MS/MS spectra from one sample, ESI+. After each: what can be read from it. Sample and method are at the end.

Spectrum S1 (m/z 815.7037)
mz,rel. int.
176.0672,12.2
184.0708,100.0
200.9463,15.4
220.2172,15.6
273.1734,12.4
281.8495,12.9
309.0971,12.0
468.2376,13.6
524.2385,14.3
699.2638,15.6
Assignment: SM 42:1;O2, C47H95N2O6P, [M+H]+; sphingomyelin by its class-specific fragments. tR 8.3 min.

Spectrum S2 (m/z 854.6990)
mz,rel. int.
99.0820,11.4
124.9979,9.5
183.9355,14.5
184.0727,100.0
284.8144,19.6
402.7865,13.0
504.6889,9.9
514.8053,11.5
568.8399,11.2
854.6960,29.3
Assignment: Lipid: PC O-42:3 (C50H96NO7P, [M+H]+). Sum composition; the individual chains are not resolved. tR 9.3 min.
Assigned peaks: 854.6960 precursor; 184.0727 C5H15NO4P+

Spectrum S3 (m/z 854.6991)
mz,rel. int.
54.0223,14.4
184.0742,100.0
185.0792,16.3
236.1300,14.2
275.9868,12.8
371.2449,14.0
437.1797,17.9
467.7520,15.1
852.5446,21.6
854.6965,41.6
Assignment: [M+H]+ of PC O-42:3, C50H96NO7P (rule-based lipid annotation). tR 9.4 min.

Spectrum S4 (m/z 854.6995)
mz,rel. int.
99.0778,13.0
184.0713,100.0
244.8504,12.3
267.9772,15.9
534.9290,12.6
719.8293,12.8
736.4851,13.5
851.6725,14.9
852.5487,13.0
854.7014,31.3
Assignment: Lipid: PC O-42:3 (C50H96NO7P, [M+H]+). tR 9.5 min.
Assigned peaks: 854.7014 precursor; 184.0713 C5H15NO4P+

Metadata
Acquired on: maXis
Run type: blank
Data set: CF Strains Todd Hewitt Agar
